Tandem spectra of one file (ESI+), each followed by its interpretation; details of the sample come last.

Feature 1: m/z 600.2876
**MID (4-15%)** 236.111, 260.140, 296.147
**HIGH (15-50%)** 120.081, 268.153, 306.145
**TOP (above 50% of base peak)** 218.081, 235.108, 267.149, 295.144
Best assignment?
Likely formula C33H37N5O6 ([M+H]+, ion C33H38N5O6+). Class: Polypeptides. (p = 0.99). tR 21.6 min.
Annotated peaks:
- m/z 120.081 C8H10N+
- m/z 218.081 C12H12NO3+
- m/z 235.108 C12H15N2O3+
- m/z 260.140 C14H18N3O2+
- m/z 267.149 C17H19N2O+
- m/z 295.144 C18H19N2O2+
- m/z 306.145 C15H20N3O4+

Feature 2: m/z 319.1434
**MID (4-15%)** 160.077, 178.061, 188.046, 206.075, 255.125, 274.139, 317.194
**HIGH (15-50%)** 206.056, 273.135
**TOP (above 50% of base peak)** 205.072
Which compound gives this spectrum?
Likely formula C15H18N4O4 ([M+H]+, ion C15H19N4O4+). Class: Carboxylic acids and derivatives. (p = 0.95). tR 21.6 min.
Annotated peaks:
- m/z 160.077 C10H10NO+
- m/z 178.061 C8H8N3O2+
- m/z 188.046 C9H6N3O2+
- m/z 205.072 C9H9N4O2+
- m/z 206.056 C9H8N3O3+
- m/z 255.125 C14H15N4O+
- m/z 273.135 C14H17N4O2+
Chance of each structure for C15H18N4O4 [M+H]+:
- CCC(C)C(NC(=O)c1ccc2nc(C)[nH]c(=O)c2n1)C(=O)O (in silico) (15%)
- something else (85%)

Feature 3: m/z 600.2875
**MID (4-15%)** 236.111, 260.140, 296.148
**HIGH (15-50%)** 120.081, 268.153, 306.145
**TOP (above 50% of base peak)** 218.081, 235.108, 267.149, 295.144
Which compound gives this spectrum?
Likely formula C33H37N5O6 ([M+H]+, ion C33H38N5O6+). (p = 0.99). tR 21.7 min.
Annotated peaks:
- m/z 120.081 C8H10N+
- m/z 218.081 C12H12NO3+
- m/z 235.108 C12H15N2O3+
- m/z 260.140 C14H18N3O2+
- m/z 267.149 C17H19N2O+
- m/z 295.144 C18H19N2O2+
- m/z 306.145 C15H20N3O4+

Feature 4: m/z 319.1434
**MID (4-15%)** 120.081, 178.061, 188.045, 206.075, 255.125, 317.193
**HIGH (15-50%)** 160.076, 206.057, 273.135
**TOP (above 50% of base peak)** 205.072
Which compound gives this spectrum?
Likely formula C15H18N4O4 ([M+H]+, ion C15H19N4O4+). Class: Carboxylic acids and derivatives. (p = 0.92). tR 21.7 min.
Annotated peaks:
- m/z 120.081 C8H10N+
- m/z 160.076 C10H10NO+
- m/z 178.061 C8H8N3O2+
- m/z 188.045 C9H6N3O2+
- m/z 205.072 C9H9N4O2+
- m/z 206.057 C9H8N3O3+
- m/z 255.125 C14H15N4O+
- m/z 273.135 C14H17N4O2+
Chance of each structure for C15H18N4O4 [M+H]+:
- CCC(C)C(NC(=O)c1ccc2nc(C)[nH]c(=O)c2n1)C(=O)O (in silico) (15%)
- something else (85%)

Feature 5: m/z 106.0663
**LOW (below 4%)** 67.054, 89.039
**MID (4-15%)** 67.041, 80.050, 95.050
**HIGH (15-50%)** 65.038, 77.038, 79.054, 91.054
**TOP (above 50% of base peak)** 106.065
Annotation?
Composition C7H8N+; not identified further. (p = 1.00). tR 21.7 min.
Annotated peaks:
- m/z 65.038 C5H5+
- m/z 67.054 C5H7+
- m/z 77.038 C6H5+
- m/z 79.054 C6H7+
- m/z 80.050 C5H6N+
- m/z 89.039 C7H5+
- m/z 106.065 C7H8N+ precursor

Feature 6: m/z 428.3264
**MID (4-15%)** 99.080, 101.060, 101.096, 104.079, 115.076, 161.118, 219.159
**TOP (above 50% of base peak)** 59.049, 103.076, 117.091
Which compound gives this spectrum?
Likely formula C20H42O8 ([M+NH4]+, ion C20H46NO8+). Class: Organooxygen compounds. (p = 0.97). tR 21.8 min.
Annotated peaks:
- m/z 59.049 C3H7O+
- m/z 99.080 C6H11O+
- m/z 101.060 C5H9O2+
- m/z 101.096 C6H13O+
- m/z 103.076 C5H11O2+
- m/z 115.076 C6H11O2+
- m/z 117.091 C6H13O2+
- m/z 161.118 C8H17O3+
- m/z 219.159 C11H23O4+

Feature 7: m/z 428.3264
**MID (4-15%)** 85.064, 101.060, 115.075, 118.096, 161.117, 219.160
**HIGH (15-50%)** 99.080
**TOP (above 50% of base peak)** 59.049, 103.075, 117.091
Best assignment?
Likely formula C20H42O8 ([M+NH4]+, ion C20H46NO8+). Class: Organooxygen compounds. (p = 0.96). tR 21.8 min.
Annotated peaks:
- m/z 59.049 C3H7O+
- m/z 85.064 C5H9O+
- m/z 99.080 C6H11O+
- m/z 101.060 C5H9O2+
- m/z 103.075 C5H11O2+
- m/z 115.075 C6H11O2+
- m/z 117.091 C6H13O2+
- m/z 161.117 C8H17O3+
- m/z 219.160 C11H23O4+

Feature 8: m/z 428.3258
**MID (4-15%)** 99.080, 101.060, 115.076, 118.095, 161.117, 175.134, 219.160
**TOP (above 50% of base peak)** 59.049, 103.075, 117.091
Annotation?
Likely formula C20H42O8 ([M+NH4]+, ion C20H46NO8+). Class: Organooxygen compounds. (p = 0.99). tR 22.0 min.
Annotated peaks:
- m/z 59.049 C3H7O+
- m/z 99.080 C6H11O+
- m/z 101.060 C5H9O2+
- m/z 103.075 C5H11O2+
- m/z 115.076 C6H11O2+
- m/z 117.091 C6H13O2+
- m/z 161.117 C8H17O3+
- m/z 175.134 C9H19O3+
- m/z 219.160 C11H23O4+

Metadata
Organism or sample type: Nocardia
MS platform: maXis
Study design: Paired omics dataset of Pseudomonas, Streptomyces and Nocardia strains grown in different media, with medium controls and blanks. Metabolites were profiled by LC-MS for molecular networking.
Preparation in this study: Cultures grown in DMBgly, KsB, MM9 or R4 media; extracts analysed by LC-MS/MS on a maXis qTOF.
Medium: MM9
Strain: IFM0406
Data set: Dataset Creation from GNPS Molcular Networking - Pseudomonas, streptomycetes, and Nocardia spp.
